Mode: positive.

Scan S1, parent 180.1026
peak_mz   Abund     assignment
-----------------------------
91.0343   11
95.0491   11
105.0334  25        C7H5O+ (C3H9NO lost)
105.0702  362       C8H9+ (C2H5NO2 lost)
106.0665  16        C7H8N+ (C3H6O2 lost)
134.0943  24
180.1011  999       precursor
-> Ion formula C10H14NO2+; adduct and structure open. Confidence 1.00. It comes off at 1.2 min.

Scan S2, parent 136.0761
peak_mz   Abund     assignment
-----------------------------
91.0539   386       C7H7+ (CH3NO lost)
92.0613   73
117.0831  90
136.0756  999       precursor
-> Ion formula C8H10NO+; adduct and structure open. Confidence 0.93. It comes off at 2.0 min.

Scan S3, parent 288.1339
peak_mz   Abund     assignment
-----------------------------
93.0497   13
105.0656  23        C3H9N2O2+
110.0713  145       C5H8N3+
116.0703  13        C5H10NO2+
135.0701  13
143.1187  15
156.0072  13
156.0787  268
156.1318  14
157.0752  29        C10H9N2+
179.0582  12
190.1503  13
225.0792  22
232.1321  13        C14H18NO2+ (CN2O lost)
242.1286  90        C14H16N3O+ (CH2O2 lost)
270.1235  34        C15H16N3O2+ (H2O lost)
271.1043  14
288.1363  999       precursor
-> Ion formula C15H18N3O3+; adduct and structure open. Confidence 0.98. It comes off at 2.0 min.

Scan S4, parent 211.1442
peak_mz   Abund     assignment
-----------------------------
105.0341  103       C7H5O+
106.0362  15
149.0609  221
150.0642  16
165.1380  68        C10H17N2+ (CH2O2 lost)
193.0597  20
193.1333  458       C11H17N2O+ (H2O lost)
194.1398  31
211.1439  999       precursor
-> C11H19N2O2+; most likely C11H18N2O2 as [M+H]+. No structure assigned. Confidence 0.94. It comes off at 2.2 min.
Chance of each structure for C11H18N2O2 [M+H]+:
  38% 8-(1H-imidazol-5-yl)octanoic acid, O=C(O)CCCCCCCc1cnc[nH]1
  62% other

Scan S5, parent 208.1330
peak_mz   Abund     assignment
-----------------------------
99.0293   97
99.0440   149       C5H7O2+
103.0574  91
105.0724  101
120.0826  94        C8H10N+ (C4H8O2 lost)
121.0653  872       C8H9O+ (C4H9NO lost)
122.0692  125
123.0842  156
127.1125  219       C8H15O+ (C4H3NO lost)
135.1190  78
138.0906  315       C8H12NO+ (C4H6O lost)
149.0951  135       C10H13O+ (C2H5NO lost)
151.1133  287       C10H15O+ (C2H3NO lost)
163.1031  78
166.1245  78        C10H16NO+ (C2H2O lost)
191.1107  112
191.1439  161
208.1326  999       precursor
-> Ion formula C12H18NO2+; adduct and structure open. Confidence 0.98. It comes off at 2.9 min.

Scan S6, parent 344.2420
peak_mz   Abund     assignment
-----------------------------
105.0340  103       C7H5O+
154.1222  262       C9H16NO+
163.0771  387       C10H11O2+
172.1339  999       C9H18NO2+
173.1371  109
185.1171  39
253.1071  32
290.1775  32
326.2353  40
342.2674  51
344.2426  725       precursor
-> Ion formula probably C18H34NO5+. Confidence 0.62. It comes off at 3.2 min.

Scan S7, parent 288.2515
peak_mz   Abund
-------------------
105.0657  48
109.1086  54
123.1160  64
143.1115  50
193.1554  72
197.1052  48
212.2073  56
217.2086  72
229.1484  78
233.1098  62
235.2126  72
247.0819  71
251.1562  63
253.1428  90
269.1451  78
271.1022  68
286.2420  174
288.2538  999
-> No confident match or formula. It comes off at 3.2 min.

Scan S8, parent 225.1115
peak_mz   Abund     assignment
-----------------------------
91.0532   98        C7H7+
93.0698   54        C7H9+
97.0268   62        C5H5O2+
99.0072   91        C4H3O3+
109.0298  98        C6H5O2+
115.0370  59
121.0637  72        C8H9O+
133.1023  303       C10H13+ (C2H4O4 lost)
137.0608  52        C8H9O2+ (C4H8O2 lost)
151.1118  216       C10H15O+ (C2H2O3 lost)
161.0968  246       C11H13O+ (CH2O2 + H2O lost)
171.0783  56
179.1047  198
189.0941  174
197.1167  99        C11H17O3+ (CO lost)
207.1047  228
207.1373  66
225.1103  999       precursor
-> Ion formula C12H17O4+; adduct and structure open. Confidence 0.99. It comes off at 3.5 min.
Chance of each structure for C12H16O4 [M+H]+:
  13% Senkyunolide-H, CCCC=C1OC(=O)C2=C1CCC(O)C2O
  87% other

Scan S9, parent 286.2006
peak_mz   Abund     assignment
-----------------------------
88.0369   37
97.1012   58        C7H13+
98.0963   80        C6H12N+
107.0855  78        C8H11+
125.0962  89        C8H13O+
170.1138  59
171.1028  122       C9H15O3+
188.1288  41        C9H18NO3+ (C6H10O lost)
189.1125  543       C9H17O4+ (C6H11N lost)
190.1127  107
200.1107  34
212.1903  52
240.1933  225       C14H26NO2+ (CH2O2 lost)
250.1703  49
251.1902  51
268.1909  999       C15H26NO3+ (H2O lost)
269.1947  204
286.1994  258       precursor
-> Ion formula C15H28NO4+; adduct and structure open. Confidence 1.00. It comes off at 4.8 min.

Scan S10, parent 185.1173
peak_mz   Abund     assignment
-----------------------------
93.0702   68        C7H9+ (C3H8O3 lost)
107.0843  14        C8H11+ (C2H6O3 lost)
114.0143  31
116.1050  87
121.1027  121       C9H13+ (CH2O2 + H2O lost)
123.1241  50
125.0979  82        C8H13O+ (C2H4O2 lost)
130.1233  29
139.1124  317       C9H15O+ (CH2O2 lost)
142.9618  40
149.0507  46
149.0875  51
149.1015  49
166.1369  55
167.1196  66
168.1111  29
169.1248  82
185.1186  999       precursor
-> Ion formula C10H17O3+; adduct and structure open. Confidence 0.94. It comes off at 5.1 min.

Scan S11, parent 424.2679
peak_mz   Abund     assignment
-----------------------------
102.0561  120       C4H8NO2+
135.1127  61
149.1310  67        C11H17+
179.1423  291       C12H19O+
180.9925  90
189.1276  67        C13H17O+
223.1315  58        C13H19O3+
277.2150  425       C18H29O2+
278.2244  78
279.2208  64
326.1995  90        C17H28NO5+ (C6H10O lost)
378.2630  100       C22H36NO4+ (CH2O2 lost)
394.2909  76
405.2285  80
406.2633  333       C23H36NO5+ (H2O lost)
407.2554  145
422.2579  87
424.2684  999       precursor
-> Ion formula C23H38NO6+; adduct and structure open. Confidence 0.93. It comes off at 5.2 min.

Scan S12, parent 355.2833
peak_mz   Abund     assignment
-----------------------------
95.0862   16        C7H11+
123.1177  16        C9H15+
169.1278  39
183.1364  36        C11H19O2+
213.1493  142       C12H21O3+
214.1733  14
227.1629  16        C13H23O3+
233.2263  14        C17H29+
251.2359  26        C17H31O+
261.2172  21
277.1896  14
279.2310  139       C18H31O2+ (C3H8O2 lost)
280.2457  18
297.2458  35        C18H33O3+ (C3H6O lost)
337.2741  281       C21H37O3+ (H2O lost)
338.2767  34
353.2676  19
355.2824  999       precursor
-> Ion formula probably C21H39O4+. Confidence 0.57. It comes off at 6.6 min.

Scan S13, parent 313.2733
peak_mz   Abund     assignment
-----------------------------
95.0868   70        C7H11+
109.1025  42        C8H13+
121.1012  153       C9H13+
123.1187  63        C9H15+
135.1200  61
137.1343  47        C10H17+
149.0601  298
149.1342  62        C11H17+
219.2102  446       C16H27+ (C3H10O3 lost)
220.2130  79
237.1730  57
237.2202  999       C16H29O+ (C3H8O2 lost)
238.2233  182
255.2309  67        C16H31O2+ (C3H6O lost)
293.2135  41
295.2607  239       C19H35O2+ (H2O lost)
296.2633  81
313.2741  506       precursor
-> Ion formula C19H37O3+; adduct and structure open. Class: Fatty Acyls. Confidence 1.00. It comes off at 7.4 min.

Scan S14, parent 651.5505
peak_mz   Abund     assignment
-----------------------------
118.0757  32
213.1469  53
233.1828  34
249.1473  55
253.1571  39
293.1996  44
321.2241  46
323.2475  32
335.2050  57
337.1054  393
337.2688  999       C19H38NaO3+
338.1022  99
338.2729  127
339.2820  77
394.3051  44
649.3984  42
649.4500  46
649.5210  76
-> C38H76NaO6+; most likely C19H38O3 as [2M+Na]+. No structure assigned. This ion alone may not settle the call. Confidence 0.92. It comes off at 7.9 min.

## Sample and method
Organism or sample type: Homo sapiens
Mass spectrometer: maXis
Method: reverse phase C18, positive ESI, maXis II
Clinical group: deceased
Treatment: decomposition of donor body outdoors
Extract: 80% methanol
Material: skin swab
Data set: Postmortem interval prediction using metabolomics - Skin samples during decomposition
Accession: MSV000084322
